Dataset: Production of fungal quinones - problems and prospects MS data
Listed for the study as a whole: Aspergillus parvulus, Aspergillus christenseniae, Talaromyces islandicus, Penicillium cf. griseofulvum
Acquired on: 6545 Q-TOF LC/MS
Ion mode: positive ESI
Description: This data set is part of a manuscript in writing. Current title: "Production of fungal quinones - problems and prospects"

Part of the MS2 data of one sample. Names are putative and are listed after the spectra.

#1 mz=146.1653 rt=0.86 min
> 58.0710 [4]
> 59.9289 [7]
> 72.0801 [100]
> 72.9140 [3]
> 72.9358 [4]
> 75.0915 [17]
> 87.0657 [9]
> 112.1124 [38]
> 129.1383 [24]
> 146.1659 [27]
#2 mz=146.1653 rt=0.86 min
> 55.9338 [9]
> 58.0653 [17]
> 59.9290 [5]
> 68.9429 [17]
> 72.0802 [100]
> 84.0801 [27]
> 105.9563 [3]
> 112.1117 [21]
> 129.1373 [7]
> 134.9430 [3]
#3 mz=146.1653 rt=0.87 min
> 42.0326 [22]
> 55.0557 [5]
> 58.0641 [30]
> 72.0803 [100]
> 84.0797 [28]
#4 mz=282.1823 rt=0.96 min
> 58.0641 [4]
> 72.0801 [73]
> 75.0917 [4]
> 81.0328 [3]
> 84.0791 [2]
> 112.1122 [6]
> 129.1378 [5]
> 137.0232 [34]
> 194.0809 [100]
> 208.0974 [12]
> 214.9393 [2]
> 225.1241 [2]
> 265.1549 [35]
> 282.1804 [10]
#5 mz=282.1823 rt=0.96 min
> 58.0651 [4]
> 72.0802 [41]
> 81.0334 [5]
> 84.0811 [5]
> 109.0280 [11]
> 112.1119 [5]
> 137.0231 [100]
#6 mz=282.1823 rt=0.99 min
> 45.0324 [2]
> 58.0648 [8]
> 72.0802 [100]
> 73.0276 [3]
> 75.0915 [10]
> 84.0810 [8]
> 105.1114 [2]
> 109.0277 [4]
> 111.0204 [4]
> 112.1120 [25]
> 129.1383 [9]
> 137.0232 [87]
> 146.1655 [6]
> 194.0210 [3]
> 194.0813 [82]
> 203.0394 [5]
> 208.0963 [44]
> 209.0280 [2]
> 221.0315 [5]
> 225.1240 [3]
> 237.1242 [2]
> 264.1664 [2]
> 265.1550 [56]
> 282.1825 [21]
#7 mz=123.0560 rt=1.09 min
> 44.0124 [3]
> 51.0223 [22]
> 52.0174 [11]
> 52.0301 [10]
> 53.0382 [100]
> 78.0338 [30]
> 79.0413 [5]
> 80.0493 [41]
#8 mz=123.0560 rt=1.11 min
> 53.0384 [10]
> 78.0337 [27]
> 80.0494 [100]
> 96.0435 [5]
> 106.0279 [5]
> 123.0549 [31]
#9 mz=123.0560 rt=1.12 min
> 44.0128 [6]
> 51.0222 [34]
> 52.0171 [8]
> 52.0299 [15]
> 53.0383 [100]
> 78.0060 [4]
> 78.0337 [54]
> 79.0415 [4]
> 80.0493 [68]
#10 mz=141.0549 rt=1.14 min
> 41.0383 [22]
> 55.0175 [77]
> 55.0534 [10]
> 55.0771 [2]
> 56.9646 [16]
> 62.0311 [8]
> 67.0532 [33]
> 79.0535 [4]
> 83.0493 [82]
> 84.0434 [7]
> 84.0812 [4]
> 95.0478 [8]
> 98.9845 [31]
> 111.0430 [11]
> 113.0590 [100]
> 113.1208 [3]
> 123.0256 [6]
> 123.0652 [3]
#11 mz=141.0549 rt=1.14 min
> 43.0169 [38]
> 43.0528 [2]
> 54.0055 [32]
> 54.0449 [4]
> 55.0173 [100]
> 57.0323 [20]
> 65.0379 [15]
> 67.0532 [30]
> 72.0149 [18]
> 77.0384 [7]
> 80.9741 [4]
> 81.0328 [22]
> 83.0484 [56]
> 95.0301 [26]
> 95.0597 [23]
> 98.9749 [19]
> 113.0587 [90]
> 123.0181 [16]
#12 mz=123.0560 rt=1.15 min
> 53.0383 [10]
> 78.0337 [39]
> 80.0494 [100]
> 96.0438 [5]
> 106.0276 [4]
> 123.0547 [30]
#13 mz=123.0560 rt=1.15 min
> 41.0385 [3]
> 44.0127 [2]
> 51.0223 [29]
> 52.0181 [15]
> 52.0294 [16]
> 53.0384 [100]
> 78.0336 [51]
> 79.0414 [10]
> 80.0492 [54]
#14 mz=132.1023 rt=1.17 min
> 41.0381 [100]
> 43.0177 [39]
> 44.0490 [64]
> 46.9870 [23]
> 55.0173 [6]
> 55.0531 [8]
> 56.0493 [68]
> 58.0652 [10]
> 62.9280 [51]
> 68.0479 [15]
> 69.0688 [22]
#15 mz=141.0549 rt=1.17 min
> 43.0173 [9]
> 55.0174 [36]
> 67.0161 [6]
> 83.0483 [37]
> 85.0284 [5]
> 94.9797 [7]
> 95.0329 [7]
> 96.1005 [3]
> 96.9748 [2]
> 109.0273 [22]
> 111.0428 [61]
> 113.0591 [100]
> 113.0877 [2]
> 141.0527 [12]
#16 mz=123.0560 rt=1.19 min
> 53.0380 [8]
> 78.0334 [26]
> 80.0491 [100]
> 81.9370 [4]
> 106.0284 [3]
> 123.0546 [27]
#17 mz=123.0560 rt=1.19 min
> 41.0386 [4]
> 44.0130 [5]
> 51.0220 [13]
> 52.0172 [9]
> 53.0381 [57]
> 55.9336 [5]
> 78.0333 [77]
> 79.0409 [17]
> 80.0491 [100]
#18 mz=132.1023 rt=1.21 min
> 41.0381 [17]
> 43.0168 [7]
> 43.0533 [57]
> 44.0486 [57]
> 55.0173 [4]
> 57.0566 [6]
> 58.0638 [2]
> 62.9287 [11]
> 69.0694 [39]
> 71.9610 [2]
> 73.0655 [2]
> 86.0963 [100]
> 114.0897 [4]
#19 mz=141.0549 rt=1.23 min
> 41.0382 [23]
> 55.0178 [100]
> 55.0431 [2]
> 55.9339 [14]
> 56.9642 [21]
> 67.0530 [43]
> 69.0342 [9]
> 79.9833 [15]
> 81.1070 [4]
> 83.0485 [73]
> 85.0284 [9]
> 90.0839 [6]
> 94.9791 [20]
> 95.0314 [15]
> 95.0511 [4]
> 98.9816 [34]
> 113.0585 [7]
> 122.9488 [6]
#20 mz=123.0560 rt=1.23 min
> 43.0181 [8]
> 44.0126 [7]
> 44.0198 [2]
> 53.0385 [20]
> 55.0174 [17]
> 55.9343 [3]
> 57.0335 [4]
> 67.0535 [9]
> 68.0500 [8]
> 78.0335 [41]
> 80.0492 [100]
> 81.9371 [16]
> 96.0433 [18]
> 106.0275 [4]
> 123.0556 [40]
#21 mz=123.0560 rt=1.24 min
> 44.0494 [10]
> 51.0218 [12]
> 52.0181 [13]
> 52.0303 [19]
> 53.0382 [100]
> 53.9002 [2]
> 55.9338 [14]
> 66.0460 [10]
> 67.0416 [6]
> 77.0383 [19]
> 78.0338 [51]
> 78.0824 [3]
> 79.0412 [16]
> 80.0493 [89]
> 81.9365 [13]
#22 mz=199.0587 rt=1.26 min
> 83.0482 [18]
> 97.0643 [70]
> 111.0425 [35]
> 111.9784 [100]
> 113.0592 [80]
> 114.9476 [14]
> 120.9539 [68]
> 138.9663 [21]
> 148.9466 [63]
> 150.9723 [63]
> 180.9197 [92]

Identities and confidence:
1 (146.1653): spermidine, C7H19N3, [M+H]+, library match (level 2). SMILES NCCCCNCCCN.
Annotated peaks: 72.0801 C4H10N+ (piece *CCCCN); 75.0915 C3H11N2+ loss of C4H9N; 129.1383 C7H17N2+ loss of NH3; 146.1659 C7H20N3+ (precursor)
2 (146.1653): spermidine, NCCCCNCCCN; C7H19N3, [M+H]+. No standard was run. Likely class: Organonitrogen compounds. Estimated probability 0.92.
Structure candidates for C7H19N3 [M+H]+, most likely first: spermidine, NCCCCNCCCN (0.92); other (0.08)
Annotated peaks: 58.0653 C3H8N+ loss of C4H12N2; 72.0802 C4H10N+ (piece *CCCCN); 129.1373 C7H17N2+ loss of NH3
3 (146.1653): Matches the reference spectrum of spermidine. Formula C7H19N3, ion [M+H]+, structure NCCCCNCCCN.
Annotated peaks: 58.0641 C3H8N+ loss of C4H12N2; 72.0803 C4H10N+ (piece *CCCCN)
4 (282.1823): Ion C14H24N3O3+, likely [M+H]+ of C14H23N3O3; structure open. Likely class: Benzene and substituted derivatives.
Annotated peaks: 72.0801 C4H10N+; 112.1122 C7H14N+ loss of C7H10N2O3; 129.1378 C7H17N2+ loss of C7H7NO3; 137.0232 C7H5O3+ loss of C7H19N3; 194.0809 C10H12NO3+ loss of C4H12N2; 208.0974 C11H14NO3+ loss of C3H10N2; 265.1549 C14H21N2O3+ loss of NH3; 282.1804 C14H24N3O3+ (precursor)
5 (282.1823): Ion C14H24N3O3+, likely [M+H]+ of C14H23N3O3; structure open. Likely class: Benzene and substituted derivatives. Estimated probability 0.99.
Structure candidates for C14H23N3O3 [M+H]+, most likely first: N-[3-(4-aminobutylamino)propyl]-2,3-dihydroxybenzamide, NCCCCNCCCNC(=O)c1cccc(O)c1O (0.09); N-[3-(4-aminobutylamino)propyl]-3,4-dihydroxybenzamide, NCCCCNCCCNC(=O)c1ccc(O)c(O)c1 (0.09); NCCCCNCCCNC(=O)c1cc(O)ccc1O (in silico) (0.06); NCCCNCCCCNC(=O)c1cc(O)ccc1O (in silico) (0.03); other (0.73)
Annotated peaks: 58.0651 C3H8N+; 72.0802 C4H10N+; 81.0334 C5H5O+; 84.0811 C5H10N+ loss of C9H14N2O3; 109.0280 C6H5O2+ loss of C8H19N3O; 112.1119 C7H14N+ loss of C7H10N2O3; 137.0231 C7H5O3+ loss of C7H19N3
6 (282.1823): Ion C14H24N3O3+, likely [M+H]+ of C14H23N3O3; structure open. Estimated probability 0.98.
Annotated peaks: 58.0648 C3H8N+; 72.0802 C4H10N+; 75.0915 C3H11N2+; 84.0810 C5H10N+ loss of C9H14N2O3; 112.1120 C7H14N+ loss of C7H10N2O3; 129.1383 C7H17N2+ loss of C7H7NO3; 137.0232 C7H5O3+ loss of C7H19N3; 146.1655 C7H20N3+ loss of C7H4O3; 194.0813 C10H12NO3+ loss of C4H12N2; 208.0963 C11H14NO3+ loss of C3H10N2; 265.1550 C14H21N2O3+ loss of NH3; 282.1825 C14H24N3O3+ (precursor)
7 (123.0560): Nicotinamide, C6H6N2O, [M+H]+, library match (level 2). SMILES N=C(O)c1cccnc1.
Annotated peaks: 51.0223 C4H3+ loss of C2H4N2O; 52.0174 C3H2N+ loss of C3H5NO; 53.0382 C4H5+ loss of C2H2N2O; 78.0338 C5H4N+ loss of CH3NO; 80.0493 C5H6N+ loss of HNCO
8 (123.0560): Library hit: Nicotinamide; C6H6N2O; [M+H]+; N=C(O)c1cccnc1.
Annotated peaks: 53.0384 C4H5+ loss of C2H2N2O; 78.0337 C5H4N+ loss of CH3NO; 80.0494 C5H6N+ loss of HNCO; 96.0435 C5H6NO+ loss of HCN; 106.0279 C6H4NO+ loss of NH3; 123.0549 C6H7N2O+ (precursor)
9 (123.0560): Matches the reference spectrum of Nicotinamide. Formula C6H6N2O, ion [M+H]+, structure N=C(O)c1cccnc1.
Annotated peaks: 51.0222 C4H3+ loss of C2H4N2O; 52.0171 C3H2N+ loss of C3H5NO; 53.0383 C4H5+ loss of C2H2N2O; 78.0337 C5H4N+ loss of CH3NO; 80.0493 C5H6N+ loss of HNCO
10 (141.0549): Ion formula C7H9O3+; adduct and structure open.
Annotated peaks: 41.0383 C3H5+ loss of C4H4O3; 55.0175 C3H3O+ loss of C4H6O2; 55.0534 C4H7+ loss of C3H2O3; 67.0532 C5H7+ loss of C2H2O3; 79.0535 C6H7+ loss of CH2O3; 83.0493 C5H7O+ loss of C2H2O2; 95.0478 C6H7O+ loss of CH2O2; 111.0430 C6H7O2+ loss of CH2O; 113.0590 C6H9O2+ loss of CO
11 (141.0549): Ion formula C7H9O3+; adduct and structure open.
Annotated peaks: 43.0169 C2H3O+ loss of C5H6O2; 55.0173 C3H3O+ loss of C4H6O2; 57.0323 C3H5O+ loss of C4H4O2; 65.0379 C5H5+ loss of C2H4O3; 67.0532 C5H7+ loss of C2H2O3; 77.0384 C6H5+ loss of CH2O2 + H2O; 81.0328 C5H5O+ loss of C2H4O2; 83.0484 C5H7O+ loss of C2H2O2; 113.0587 C6H9O2+ loss of CO
12 (123.0560): Putatively Nicotinamide (C6H6N2O, [M+H]+): N=C(O)c1cccnc1.
Annotated peaks: 53.0383 C4H5+ loss of C2H2N2O; 78.0337 C5H4N+ loss of CH3NO; 80.0494 C5H6N+ loss of HNCO; 96.0438 C5H6NO+ loss of HCN; 106.0276 C6H4NO+ loss of NH3; 123.0547 C6H7N2O+ (precursor)
13 (123.0560): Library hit: Nicotinamide; C6H6N2O; [M+H]+; N=C(O)c1cccnc1.
Annotated peaks: 41.0385 C3H5+ loss of C3H2N2O; 51.0223 C4H3+ loss of C2H4N2O; 52.0181 C3H2N+ loss of C3H5NO; 53.0384 C4H5+ loss of C2H2N2O; 78.0336 C5H4N+ loss of CH3NO; 80.0492 C5H6N+ loss of HNCO
14 (132.1023): Ion C6H14NO2+, likely [M+H]+ of C6H13NO2; structure open.
Structure candidates for C6H13NO2 [M+H]+, most likely first: Isoleucine, CCC(C)C(N)C(=O)O (0.44); Norleucine, CCCCC(N)C(=O)O (0.08); Aminocaproic acid, NCCCCCC(=O)O (0.05); Leucine, CC(C)CC(N)C(=O)O (0.04); 5-Amino-2-methylpentanoic acid, CC(CCCN)C(=O)O (0.03); other (0.36)
Annotated peaks: 41.0381 C3H5+ loss of C3H9NO2; 43.0177 C2H3O+ loss of C4H11NO; 44.0490 C2H6N+ loss of C4H8O2; 55.0173 C3H3O+ loss of C3H11NO; 55.0531 C4H7+ loss of C2H7NO2; 56.0493 C3H6N+ loss of C3H8O2; 58.0652 C3H8N+ loss of C3H6O2; 69.0688 C5H9+ loss of CH5NO2
15 (141.0549): Ion formula C7H9O3+; adduct and structure open.
Annotated peaks: 43.0173 C2H3O+ loss of C5H6O2; 55.0174 C3H3O+ loss of C4H6O2; 83.0483 C5H7O+ loss of C2H2O2; 85.0284 C4H5O2+ loss of C3H4O; 109.0273 C6H5O2+ loss of CH4O; 111.0428 C6H7O2+ loss of CH2O; 113.0591 C6H9O2+ loss of CO; 141.0527 C7H9O3+ (precursor)
16 (123.0560): Putatively Nicotinamide (C6H6N2O, [M+H]+): N=C(O)c1cccnc1.
Annotated peaks: 53.0380 C4H5+ loss of C2H2N2O; 78.0334 C5H4N+ loss of CH3NO; 80.0491 C5H6N+ loss of HNCO; 106.0284 C6H4NO+ loss of NH3; 123.0546 C6H7N2O+ (precursor)
17 (123.0560): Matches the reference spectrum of Nicotinamide. Formula C6H6N2O, ion [M+H]+, structure N=C(O)c1cccnc1.
Annotated peaks: 51.0220 C4H3+ loss of C2H4N2O; 52.0172 C3H2N+ loss of C3H5NO; 53.0381 C4H5+ loss of C2H2N2O; 78.0333 C5H4N+ loss of CH3NO; 80.0491 C5H6N+ loss of HNCO
18 (132.1023): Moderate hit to Leucine, CC(C)CC(N)C(=O)O; C6H13NO2 as [M+H]+. The formula is firmer than the structure. Ambiguous: Norleucine (CCCCC(N)C(=O)O) fits too.
Annotated peaks: 41.0381 C3H5+ loss of C3H9NO2; 43.0533 C3H7+ loss of C3H7NO2; 44.0486 C2H6N+ loss of C4H8O2; 69.0694 C5H9+ loss of CH5NO2; 73.0655 C4H9O+ loss of C2H5NO; 86.0963 C5H12N+ loss of CH2O2
19 (141.0549): Ion formula C7H9O3+; adduct and structure open.
Annotated peaks: 41.0382 C3H5+ loss of C4H4O3; 55.0178 C3H3O+ loss of C4H6O2; 67.0530 C5H7+ loss of C2H2O3; 69.0342 C4H5O+ loss of C3H4O2; 83.0485 C5H7O+ loss of C2H2O2; 85.0284 C4H5O2+ loss of C3H4O; 113.0585 C6H9O2+ loss of CO
20 (123.0560): Level 3: C6H6N2O | [M+H]+ | Nicotinamide or isomer | N=C(O)c1cccnc1.
Annotated peaks: 53.0385 C4H5+ loss of C2H2N2O; 78.0335 C5H4N+ loss of CH3NO; 80.0492 C5H6N+ loss of HNCO; 96.0433 C5H6NO+ loss of HCN; 106.0275 C6H4NO+ loss of NH3; 123.0556 C6H7N2O+ (precursor)
21 (123.0560): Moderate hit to Nicotinamide, N=C(O)c1cccnc1; C6H6N2O as [M+H]+. The formula is firmer than the structure.
Annotated peaks: 51.0218 C4H3+ loss of C2H4N2O; 52.0181 C3H2N+ loss of C3H5NO; 53.0382 C4H5+ loss of C2H2N2O; 78.0338 C5H4N+ loss of CH3NO; 80.0493 C5H6N+ loss of HNCO
22 (199.0587): No confident match or formula.
